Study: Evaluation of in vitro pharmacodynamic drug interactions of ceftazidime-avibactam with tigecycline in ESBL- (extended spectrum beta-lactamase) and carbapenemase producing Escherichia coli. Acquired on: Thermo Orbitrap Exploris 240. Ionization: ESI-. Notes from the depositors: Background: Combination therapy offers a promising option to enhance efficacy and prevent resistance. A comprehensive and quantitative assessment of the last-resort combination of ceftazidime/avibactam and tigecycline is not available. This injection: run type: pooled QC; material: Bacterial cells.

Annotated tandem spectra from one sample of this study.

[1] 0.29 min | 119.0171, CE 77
strong (>30%): 76.970 [CHO2S- loss of C3H6] 119.017 [C4H7O2S- precursor]
medium (5-30%): 59.967 60.975 [CHOS- loss of C3H6O] 101.007 [C4H5OS- loss of H2O]
weak (<5%): 94.099 94.981
Assignment: Ion formula probably C4H7O2S-. Likely class: Sulfonyls. (p = 0.51)

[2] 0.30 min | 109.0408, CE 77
strong (>30%): 67.030 [C3H3N2- loss of C2H2O] 109.041 [C5H5N2O- precursor]
medium (5-30%): 40.019 [C2H2N- loss of C3H3NO] 41.999 [CNO- loss of C4H5N] 50.004 [C3N- loss of C2H5NO] 58.030 65.015 [C3HN2- loss of C2H4O] 82.030 [C4H4NO- loss of HCN]
Assignment: C5H5N2O-; most likely C5H6N2O as [M-H]-. No structure assigned. (p = 0.99).
Chance of each structure for C5H6N2O [M-H]-: 0.31 N-[(Z)-2-cyanoethenyl]acetamide, CC(=O)NC=CC#N; 0.08 N-(1-cyanoethenyl)acetamide, C=C(C#N)NC(C)=O; 0.61 none of these

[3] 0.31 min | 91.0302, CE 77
strong (>30%): 91.030 [C5H3N2- precursor]
medium (5-30%): 40.019 50.004 [C3N- loss of C2H3N] 64.007 [C3N2-•] 64.019 [C4H2N- loss of HCN]
weak (<5%): 74.991
Assignment: The ion is C5H3N2-. (p = 1.00)

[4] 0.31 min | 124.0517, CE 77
strong (>30%): 41.015 82.030 [C4H4NO- loss of CH2N2] 82.041 [C3H4N3- loss of C2H2O] 124.051 [C5H6N3O- precursor]
medium (5-30%): 41.999 [CNO- loss of C4H6N2] 64.026 65.015 [C3HN2- loss of C2H5NO]
Assignment: The ion is C5H6N3O-. (p = 1.00)

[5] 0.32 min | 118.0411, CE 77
strong (>30%): 91.030 [C5H3N2- loss of HCN] 118.041 [C6H4N3- precursor]
medium (5-30%): 40.019 [C2H2N- loss of C4H2N2] 50.004 [C3N- loss of C3H4N2] 64.019 [C4H2N- loss of C2H2N2] 65.015 [C3HN2- loss of C3H3N] 77.015 [C4HN2- loss of C2H3N] 100.926
Assignment: The ion is C6H4N3-. (p = 1.00)

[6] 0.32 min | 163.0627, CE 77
strong (>30%): 82.041 [C3H4N3- loss of C4H3NO] 121.042 121.052 [C5H5N4- loss of C2H2O]
medium (5-30%): 41.015 64.967 95.061 [C5H7N2- loss of C2N2O] 120.057 [C6H6N3- loss of HNCO] 136.052 [C6H6N3O- loss of HCN]
Assignment: C7H7N4O-; most likely C7H8N4O as [M-H]-. No structure assigned. (p = 0.96).
Chance of each structure for C7H8N4O [M-H]-: 0.10 2,5-dimethyl-1H-[1,2,4]triazolo[1,5-a]pyrimidin-7-one, Cc1cc(=O)n2[nH]c(C)nc2n1; 0.04 2-amino-5-methyl-6H-pyrazolo[1,5-a]pyrimidin-7-one, CC1=Nc2cc(N)nn2C(=O)C1; 0.86 none of these

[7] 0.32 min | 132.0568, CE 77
strong (>30%): 65.015 [C3HN2- loss of C4H5N] 91.030 [C5H3N2- loss of C2H3N] 106.041 [C5H4N3- loss of C2H2]
medium (5-30%): 41.015 67.030 [C3H3N2- loss of C4H3N] 92.026 [C4H2N3- loss of C3H4] 92.034
Assignment: C7H6N3-; most likely C7H7N3 as [M-H]-. No structure assigned. (p = 0.95)

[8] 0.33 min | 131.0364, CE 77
strong (>30%): 131.036 [C6H3N4- precursor]
medium (5-30%): 65.015 [C3HN2- loss of C3H2N2] 89.015 90.010 [C4N3- loss of C2H3N]
Assignment: The ion is C6H3N4-. Likely class: Organonitrogen compounds. (p = 1.00)

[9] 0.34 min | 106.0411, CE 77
strong (>30%): 106.041 [C5H4N3- precursor]
medium (5-30%): 41.015 65.015 [C3HN2- loss of C2H3N]
weak (<5%): 64.019 [C4H2N- loss of CH2N2]
Assignment: The ion is C5H4N3-. (p = 1.00)

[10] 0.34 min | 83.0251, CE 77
strong (>30%): 41.015 83.025 [C3H3N2O- precursor]
medium (5-30%): 40.007 40.019 [C2H2N- loss of HNCO] 41.999 [CNO- loss of C2H3N] 68.002 [C2N2O-•]
weak (<5%): 65.015 [C3HN2- loss of H2O] 75.006
Assignment: The ion is C3H3N2O-. (p = 1.00)

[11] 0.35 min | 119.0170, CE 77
strong (>30%): 76.970 [CHO2S- loss of C3H6] 119.017 [C4H7O2S- precursor]
medium (5-30%): 59.967 60.975 [CHOS- loss of C3H6O] 101.007 [C4H5OS- loss of H2O]
weak (<5%): 94.980
Assignment: Ion formula probably C4H7O2S-. Likely class: Sulfonyls. (p = 0.51)

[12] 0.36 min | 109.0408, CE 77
strong (>30%): 67.030 [C3H3N2- loss of C2H2O] 109.041 [C5H5N2O- precursor]
medium (5-30%): 40.019 [C2H2N- loss of C3H3NO] 41.999 [CNO- loss of C4H5N] 50.004 [C3N- loss of C2H5NO] 58.030 68.014 [C3H2NO- loss of C2H3N] 82.030 [C4H4NO- loss of HCN]
weak (<5%): 65.015 [C3HN2- loss of C2H4O]
Assignment: C5H5N2O-; most likely C5H6N2O as [M-H]-. No structure assigned. (p = 0.99).
Chance of each structure for C5H6N2O [M-H]-: 0.31 N-[(Z)-2-cyanoethenyl]acetamide, CC(=O)NC=CC#N; 0.08 N-(1-cyanoethenyl)acetamide, C=C(C#N)NC(C)=O; 0.61 none of these

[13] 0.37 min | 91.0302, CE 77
strong (>30%): 50.004 [C3N- loss of C2H3N] 91.030 [C5H3N2- precursor]
medium (5-30%): 40.019 64.019 [C4H2N- loss of HCN]
Assignment: The ion is C5H3N2-. (p = 1.00)

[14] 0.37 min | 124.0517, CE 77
strong (>30%): 41.015 82.041 [C3H4N3- loss of C2H2O] 124.052 [C5H6N3O- precursor]
medium (5-30%): 41.999 [CNO- loss of C4H6N2] 43.048 65.014 [C3HN2- loss of C2H5NO] 67.949 76.039 82.030 [C4H4NO- loss of CH2N2] 97.039
Assignment: The ion is C5H6N3O-. (p = 1.00)

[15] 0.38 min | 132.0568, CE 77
strong (>30%): 65.015 [C3HN2- loss of C4H5N] 67.030 [C3H3N2- loss of C4H3N] 81.046 91.030 [C5H3N2- loss of C2H3N] 105.046 [C6H5N2- loss of HCN] 132.057 [C7H6N3- precursor]
medium (5-30%): 41.015 50.004 [C3N- loss of C4H6N2] 77.014 [C4HN2- loss of C3H5N]
Assignment: The ion is C7H6N3-. (p = 1.00)

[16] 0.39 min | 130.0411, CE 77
strong (>30%): 130.041 [C7H4N3- precursor]
medium (5-30%): 65.015 [C3HN2- loss of C4H3N] 88.019 89.015
Assignment: C7H4N3-; most likely C7H5N3 as [M-H]-. No structure assigned. (p = 0.99).
Chance of each structure for C7H5N3 [M-H]-: 0.13 2-methylprop-1-ene-1,1,3-tricarbonitrile, CC(CC#N)=C(C#N)C#N; 0.04 2-(1,3-dihydropyrrol-2-ylidene)propanedinitrile, N#CC(C#N)=C1CC=CN1; 0.03 Cc1[nH]c(C#N)cc1C#N (in silico); 0.03 (4-iminocyclohexa-2,5-dien-1-ylidene)cyanamide, N#CN=C1C=CC(=N)C=C1; 0.77 none of these

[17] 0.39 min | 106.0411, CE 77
strong (>30%): 41.015 106.041 [C5H4N3- precursor]
medium (5-30%): 65.015 [C3HN2- loss of C2H3N]
weak (<5%): 64.019 [C4H2N- loss of CH2N2]
Assignment: C5H4N3-; most likely C5H5N3 as [M-H]-. No structure assigned. (p = 0.90).
Chance of each structure for C5H5N3 [M-H]-: 0.06 5-ethynyl-1H-imidazol-2-amine, C#Cc1cnc(N)[nH]1; 0.04 CC(CC#N)=NC#N (in silico); 0.90 none of these

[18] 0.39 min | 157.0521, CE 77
strong (>30%): 59.014 130.041 [C7H4N3- loss of HCN] 157.052 [C8H5N4- precursor]
medium (5-30%): 65.015 [C3HN2- loss of C5H4N2] 106.041 115.031
Assignment: C8H5N4-; most likely C8H6N4 as [M-H]-. No structure assigned. (p = 0.93).
Chance of each structure for C8H6N4 [M-H]-: 0.05 [3-(cyanoamino)phenyl]cyanamide, N#CNc1cccc(NC#N)c1; 0.05 [2-(cyanoamino)phenyl]cyanamide, N#CNc1ccccc1NC#N; 0.05 quinoxaline-2,3-diimine, N=C1N=c2ccccc2=NC1=N; 0.04 [4-(cyanoamino)phenyl]cyanamide, N#CNc1ccc(NC#N)cc1; 0.81 none of these

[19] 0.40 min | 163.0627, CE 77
strong (>30%): 82.041 [C3H4N3- loss of C4H3NO] 121.052 [C5H5N4- loss of C2H2O]
medium (5-30%): 44.051 45.071 121.043 136.052 [C6H6N3O- loss of HCN] 163.063 [C7H7N4O- precursor]
Assignment: C7H7N4O-; most likely C7H8N4O as [M-H]-. No structure assigned. (p = 0.90).
Chance of each structure for C7H8N4O [M-H]-: 0.05 2,5-dimethyl-1H-[1,2,4]triazolo[1,5-a]pyrimidin-7-one, Cc1cc(=O)n2[nH]c(C)nc2n1; 0.04 N-(4-cyano-1-methylpyrazol-5-yl)acetamide, CC(=O)Nc1c(C#N)cnn1C; 0.03 CC(=O)Nc1cc(C)nn1C#N (in silico); 0.88 none of these

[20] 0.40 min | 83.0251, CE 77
strong (>30%): 41.015 83.025 [C3H3N2O- precursor]
medium (5-30%): 40.007 40.019 [C2H2N- loss of HNCO] 41.999 [CNO- loss of C2H3N] 68.002 [C2N2O-•]
Assignment: C3H3N2O-; most likely C3H4N2O as [M-H]-. No structure assigned. (p = 0.98).
Chance of each structure for C3H4N2O [M-H]-: 0.25 N-cyanoacetamide, CC(=O)NC#N; 0.75 none of these

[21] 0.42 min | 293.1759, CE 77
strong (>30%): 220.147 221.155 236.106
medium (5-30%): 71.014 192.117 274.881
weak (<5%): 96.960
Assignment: Unassigned.

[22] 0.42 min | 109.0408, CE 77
strong (>30%): 67.030 [C3H3N2- loss of C2H2O] 109.041 [C5H5N2O- precursor]
medium (5-30%): 40.019 [C2H2N- loss of C3H3NO] 41.999 [CNO- loss of C4H5N] 50.004 [C3N- loss of C2H5NO] 58.030 65.015 [C3HN2- loss of C2H4O] 65.026 82.030 [C4H4NO- loss of HCN]
Assignment: C5H5N2O-; most likely C5H6N2O as [M-H]-. No structure assigned. (p = 0.99).
Chance of each structure for C5H6N2O [M-H]-: 0.31 N-[(Z)-2-cyanoethenyl]acetamide, CC(=O)NC=CC#N; 0.08 N-(1-cyanoethenyl)acetamide, C=C(C#N)NC(C)=O; 0.61 none of these

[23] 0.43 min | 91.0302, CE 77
strong (>30%): 91.030 [C5H3N2- precursor]
medium (5-30%): 50.004 [C3N- loss of C2H3N] 64.007 [C3N2-•] 64.019 [C4H2N- loss of HCN]
weak (<5%): 40.019
Assignment: C5H3N2-; most likely C5H4N2 as [M-H]-. No structure assigned. (p = 0.98).
Chance of each structure for C5H4N2 [M-H]-: 0.08 Pyrrole-2-carbonitrile, N#Cc1ccc[nH]1; 0.06 1H-pyrrole-3-carbonitrile, N#Cc1cc[nH]c1; 0.86 none of these

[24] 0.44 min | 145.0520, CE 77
strong (>30%): 118.041 [C6H4N3- loss of HCN]
medium (5-30%): 64.019 [C4H2N- loss of C3H3N3] 65.015 [C3HN2- loss of C4H4N2] 69.997 145.052 [C7H5N4- precursor]
Assignment: C7H5N4-; most likely C7H6N4 as [M-H]-. No structure assigned. (p = 0.97)

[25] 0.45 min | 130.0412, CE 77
strong (>30%): 130.041 [C7H4N3- precursor]
medium (5-30%): 65.015 [C3HN2- loss of C4H3N] 89.015 103.031
weak (<5%): 41.015
Assignment: C7H4N3-; most likely C7H5N3 as [M-H]-. No structure assigned. (p = 0.98).
Chance of each structure for C7H5N3 [M-H]-: 0.13 2-methylprop-1-ene-1,1,3-tricarbonitrile, CC(CC#N)=C(C#N)C#N; 0.04 2-(1,3-dihydropyrrol-2-ylidene)propanedinitrile, N#CC(C#N)=C1CC=CN1; 0.03 Cc1[nH]c(C#N)cc1C#N (in silico); 0.03 (4-iminocyclohexa-2,5-dien-1-ylidene)cyanamide, N#CN=C1C=CC(=N)C=C1; 0.77 none of these

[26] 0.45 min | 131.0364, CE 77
strong (>30%): 65.015 [C3HN2- loss of C3H2N2] 89.014 131.036 [C6H3N4- precursor]
medium (5-30%): 90.010 [C4N3- loss of C2H3N] 104.025 110.146
Assignment: The ion is C6H3N4-. Likely class: Organonitrogen compounds. (p = 1.00)

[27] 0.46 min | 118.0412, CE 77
strong (>30%): 64.019 [C4H2N- loss of C2H2N2] 91.030 [C5H3N2- loss of HCN] 118.041 [C6H4N3- precursor]
medium (5-30%): 50.004 [C3N- loss of C3H4N2] 65.015 [C3HN2- loss of C3H3N] 70.994 77.015 [C4HN2- loss of C2H3N] 100.926
Assignment: The ion is C6H4N3-. (p = 1.00)

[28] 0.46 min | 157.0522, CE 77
strong (>30%): 59.014 65.015 [C3HN2- loss of C5H4N2] 115.030 130.041 [C7H4N3- loss of HCN] 157.053 [C8H5N4- precursor]
medium (5-30%): 64.096
Assignment: C8H5N4-; most likely C8H6N4 as [M-H]-. No structure assigned. (p = 0.93).
Chance of each structure for C8H6N4 [M-H]-: 0.05 [3-(cyanoamino)phenyl]cyanamide, N#CNc1cccc(NC#N)c1; 0.05 [2-(cyanoamino)phenyl]cyanamide, N#CNc1ccccc1NC#N; 0.05 quinoxaline-2,3-diimine, N=C1N=c2ccccc2=NC1=N; 0.04 [4-(cyanoamino)phenyl]cyanamide, N#CNc1ccc(NC#N)cc1; 0.81 none of these

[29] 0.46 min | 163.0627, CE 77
strong (>30%): 41.015 66.010 82.041 [C3H4N3- loss of C4H3NO] 121.052 [C5H5N4- loss of C2H2O]
medium (5-30%): 115.083
Assignment: C7H7N4O-; most likely C7H8N4O as [M-H]-. No structure assigned. (p = 0.89).
Chance of each structure for C7H8N4O [M-H]-: 0.08 2,5-dimethyl-1H-[1,2,4]triazolo[1,5-a]pyrimidin-7-one, Cc1cc(=O)n2[nH]c(C)nc2n1; 0.06 3,7-dimethyl-1H-[1,2,4]triazolo[4,3-a]pyrimidin-5-one, Cc1cc(=O)n2c(C)n[nH]c2n1; 0.86 none of these

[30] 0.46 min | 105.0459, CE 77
strong (>30%): 105.046 [C6H5N2- precursor]
medium (5-30%): 40.019 [C2H2N- loss of C4H3N] 42.054 64.019 [C4H2N- loss of C2H3N] 79.028
Assignment: The ion is C6H5N2-. (p = 0.94)
